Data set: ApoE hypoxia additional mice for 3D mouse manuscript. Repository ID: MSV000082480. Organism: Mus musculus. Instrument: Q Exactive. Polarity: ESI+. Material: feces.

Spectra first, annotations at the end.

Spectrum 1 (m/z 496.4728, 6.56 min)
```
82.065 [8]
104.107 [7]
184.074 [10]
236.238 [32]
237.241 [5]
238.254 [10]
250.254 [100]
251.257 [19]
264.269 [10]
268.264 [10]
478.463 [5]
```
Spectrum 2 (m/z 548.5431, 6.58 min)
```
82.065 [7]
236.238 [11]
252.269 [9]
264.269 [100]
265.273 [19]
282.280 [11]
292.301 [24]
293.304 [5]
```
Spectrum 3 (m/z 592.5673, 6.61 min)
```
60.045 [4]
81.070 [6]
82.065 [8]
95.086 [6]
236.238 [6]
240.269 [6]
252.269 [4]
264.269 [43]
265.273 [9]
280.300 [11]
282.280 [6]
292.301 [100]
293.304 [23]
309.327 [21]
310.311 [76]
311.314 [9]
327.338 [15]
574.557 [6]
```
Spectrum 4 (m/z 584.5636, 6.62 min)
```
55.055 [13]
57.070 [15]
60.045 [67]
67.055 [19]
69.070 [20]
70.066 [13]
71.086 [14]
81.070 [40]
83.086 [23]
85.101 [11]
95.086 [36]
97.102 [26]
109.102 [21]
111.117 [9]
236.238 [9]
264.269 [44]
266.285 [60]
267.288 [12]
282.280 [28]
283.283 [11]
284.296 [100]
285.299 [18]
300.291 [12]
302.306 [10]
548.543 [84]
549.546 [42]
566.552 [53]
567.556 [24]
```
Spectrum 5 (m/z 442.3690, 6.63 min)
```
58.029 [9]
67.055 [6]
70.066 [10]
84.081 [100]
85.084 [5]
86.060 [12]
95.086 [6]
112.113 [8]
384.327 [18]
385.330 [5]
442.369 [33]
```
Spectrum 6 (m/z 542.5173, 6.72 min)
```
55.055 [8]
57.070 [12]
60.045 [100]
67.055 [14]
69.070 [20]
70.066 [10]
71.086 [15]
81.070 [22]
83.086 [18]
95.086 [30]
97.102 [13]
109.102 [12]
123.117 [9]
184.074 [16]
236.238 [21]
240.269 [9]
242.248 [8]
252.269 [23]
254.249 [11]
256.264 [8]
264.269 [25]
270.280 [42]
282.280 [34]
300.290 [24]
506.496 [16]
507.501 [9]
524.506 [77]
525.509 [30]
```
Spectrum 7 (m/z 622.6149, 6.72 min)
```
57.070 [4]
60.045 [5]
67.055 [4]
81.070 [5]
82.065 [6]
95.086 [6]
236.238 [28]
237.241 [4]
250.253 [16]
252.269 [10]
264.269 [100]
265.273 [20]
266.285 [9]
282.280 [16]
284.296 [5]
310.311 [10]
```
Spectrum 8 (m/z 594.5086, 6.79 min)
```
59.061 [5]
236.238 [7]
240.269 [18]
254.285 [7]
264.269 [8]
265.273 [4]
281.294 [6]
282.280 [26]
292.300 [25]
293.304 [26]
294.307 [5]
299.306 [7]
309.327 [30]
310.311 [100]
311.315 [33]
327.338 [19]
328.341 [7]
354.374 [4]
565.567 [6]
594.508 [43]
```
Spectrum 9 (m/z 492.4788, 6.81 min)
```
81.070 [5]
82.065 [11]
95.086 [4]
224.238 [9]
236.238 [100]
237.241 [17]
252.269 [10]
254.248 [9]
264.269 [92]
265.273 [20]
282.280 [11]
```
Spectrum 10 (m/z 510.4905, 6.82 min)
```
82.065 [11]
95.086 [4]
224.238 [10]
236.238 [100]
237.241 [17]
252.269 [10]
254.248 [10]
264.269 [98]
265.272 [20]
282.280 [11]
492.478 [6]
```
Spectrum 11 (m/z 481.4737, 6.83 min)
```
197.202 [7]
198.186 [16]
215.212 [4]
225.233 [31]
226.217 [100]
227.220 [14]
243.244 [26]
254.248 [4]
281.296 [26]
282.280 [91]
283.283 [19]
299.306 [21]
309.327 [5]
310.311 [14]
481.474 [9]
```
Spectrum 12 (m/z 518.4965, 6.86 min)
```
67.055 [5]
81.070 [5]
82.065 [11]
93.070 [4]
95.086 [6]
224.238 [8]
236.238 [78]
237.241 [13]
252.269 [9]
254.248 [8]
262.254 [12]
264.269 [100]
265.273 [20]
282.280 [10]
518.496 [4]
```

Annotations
1 (496.4728): Ion C31H62NO3+, likely [M+H]+ of C31H61NO3; structure open. Likely class: Sphingolipids.
Peaks: 478.463 C31H60NO2+ (loss of H2O); 268.264 C17H34NO+; 264.269 C18H34N+; 250.254 C17H32N+; 238.254 C16H32N+; 236.238 C16H30N+; 104.107 C5H14NO+; 82.065 C5H8N+
2 (548.5431): The ion is C36H70NO2+. Likely class: Sphingolipids.
Peaks: 292.301 C20H38N+; 282.280 C18H36NO+; 264.269 C18H34N+; 252.269 C17H34N+; 236.238 C16H30N+; 82.065 C5H8N+
3 (592.5673): [M+H]+ of Cer 38:2;O2, C38H73NO3 (rule-based lipid annotation).
Peaks: 574.557 C38H72NO2+ (loss of H2O); 310.311 C20H40NO+; 292.301 C20H38N+; 282.280 C18H36NO+; 280.300 C19H38N+; 264.269 C18H34N+; 252.269 C17H34N+; 240.269 C16H34N+; 236.238 C16H30N+; 95.086 C7H11+; 82.065 C5H8N+; 81.070 C6H9+; 60.045 C2H6NO+
4 (584.5636): Ion C36H74NO4+, likely [M+H]+ of C36H73NO4; structure open. Likely class: Sphingolipids.
Peaks: 566.552 C36H72NO3+ (loss of H2O); 548.543 C36H70NO2+ (loss of 2 H2O); 302.306 C18H40NO2+; 300.291 C18H38NO2+; 284.296 C18H38NO+; 282.280 C18H36NO+; 266.285 C18H36N+; 264.269 C18H34N+; 236.238 C16H30N+; 111.117 C8H15+; 109.102 C8H13+; 97.102 C7H13+; 95.086 C7H11+; 85.101 C6H13+; 83.086 C6H11+; 81.070 C6H9+; 71.086 C5H11+; 70.066 C4H8N+; 69.070 C5H9+; 67.055 C5H7+; 60.045 C2H6NO+; 57.070 C4H9+; 55.055 C4H7+
5 (442.3690): Ion C29H48NO2+, likely [M+H]+ of C29H47NO2; structure open.
Peaks: 442.369 C29H48NO2+ (precursor); 384.327 C26H42NO+ (loss of C3H6O); 112.113 C7H14N+; 95.086 C7H11+; 86.060 C4H8NO+; 84.081 C5H10N+; 70.066 C4H8N+; 67.055 C5H7+; 58.029 C2H4NO+
Ranked candidates for C29H47NO2 [M+H]+: COC1CCC2(C)C(CCC3C4CCC5(CC(C)=C4CC32)OC2CC(C)CNC2C5C)C1 0.15; CC(CC1CCCCN(C)C1=O)C1CCC2C3CC=C4CC(O)CCC4(C)C3CCC12C 0.10; CCN1CCCC(CC(C)C2CCC3C4CC=C5CC(O)CCC5(C)C4CCC23C)C1=O 0.06; CC1=C2CC3C(CCC4CC(C)CCC43C)C2CCC2(C1)OC1CC(C)CN(O)C1C2C 0.04; CC(=O)OC1CCC2(C)C(=CCC3C2CCC2(C)C(C(C)C4CCC(C)CN4)CCC32)C1 (in silico) 0.03; other 0.62
6 (542.5173): Ion C33H68NO4+, likely [M+H]+ of C33H67NO4; structure open. Likely class: Sphingolipids.
Peaks: 524.506 C33H66NO3+ (loss of H2O); 506.496 C33H64NO2+ (loss of 2 H2O); 300.290 C18H38NO2+; 282.280 C18H36NO+; 270.280 C17H36NO+; 264.269 C18H34N+; 256.264 C16H34NO+; 254.249 C16H32NO+; 252.269 C17H34N+; 242.248 C15H32NO+; 240.269 C16H34N+; 236.238 C16H30N+; 123.117 C9H15+; 109.102 C8H13+; 97.102 C7H13+; 95.086 C7H11+; 83.086 C6H11+; 81.070 C6H9+; 71.086 C5H11+; 70.066 C4H8N+; 69.070 C5H9+; 67.055 C5H7+; 60.045 C2H6NO+; 57.070 C4H9+; 55.055 C4H7+
7 (622.6149): Cer 18:1;O2/22:0, C40H79NO3, [M+H]+; ceramide by its class-specific fragments. Double-bond positions are not determined.
Peaks: 310.311 C20H40NO+; 284.296 C18H38NO+; 282.280 C18H36NO+; 266.285 C18H36N+; 264.269 C18H34N+; 252.269 C17H34N+; 250.253 C17H32N+; 236.238 C16H30N+; 95.086 C7H11+; 82.065 C5H8N+; 81.070 C6H9+; 67.055 C5H7+; 60.045 C2H6NO+; 57.070 C4H9+
8 (594.5086): Lipid Cer 34:0;O4 (C34H69NO5, [M+Na]+); chains and positions are not fixed. Another ion of the same compound would help confirm this.
Peaks: 594.508 C34H69NNaO5+ (precursor); 354.374 C23H48NO+; 310.311 C20H40NO+; 292.300 C20H38N+; 282.280 C18H36NO+; 264.269 C18H34N+; 254.285 C17H36N+; 240.269 C16H34N+; 236.238 C16H30N+
9 (492.4788): ceramide; Cer 32:1;O2; C32H63NO3; [M+H-H2O]+. Sum composition; the individual chains are not resolved.
Peaks: 282.280 C18H36NO+; 264.269 C18H34N+; 254.248 C16H32NO+; 252.269 C17H34N+; 236.238 C16H30N+; 224.238 C15H30N+; 95.086 C7H11+; 82.065 C5H8N+; 81.070 C6H9+
10 (510.4905): ceramide; Cer 32:1;O2; C32H63NO3; [M+H]+. Sum composition; the individual chains are not resolved.
Peaks: 492.478 C32H62NO2+ (loss of H2O); 282.280 C18H36NO+; 264.269 C18H34N+; 254.248 C16H32NO+; 252.269 C17H34N+; 236.238 C16H30N+; 224.238 C15H30N+; 95.086 C7H11+; 82.065 C5H8N+
11 (481.4737): Ion C30H61N2O2+, likely [M+H]+ of C30H60N2O2; structure open.
Peaks: 481.474 C30H61N2O2+ (precursor); 310.311 C20H40NO+; 309.327 C20H41N2+; 299.306 C18H39N2O+; 282.280 C18H36NO+; 281.296 C18H37N2+; 254.248 C16H32NO+; 243.244 C14H31N2O+; 226.217 C14H28NO+; 225.233 C14H29N2+; 215.212 C12H27N2O+; 198.186 C12H24NO+; 197.202 C12H25N2+
Ranked candidates for C30H60N2O2 [M+H]+: CCCCCCCCCCCCCCCC(=O)NCCNC(=O)CCCCCCCCCCC (in silico) 0.18; other 0.82
12 (518.4965): Lipid: Cer 34:2;O2 (C34H65NO3, [M+H-H2O]+). Only the total of carbons and double bonds is known.
Peaks: 518.496 C34H64NO2+ (precursor); 282.280 C18H36NO+; 264.269 C18H34N+; 262.254 C18H32N+; 254.248 C16H32NO+; 252.269 C17H34N+; 236.238 C16H30N+; 224.238 C15H30N+; 95.086 C7H11+; 93.070 C7H9+; 82.065 C5H8N+; 81.070 C6H9+; 67.055 C5H7+
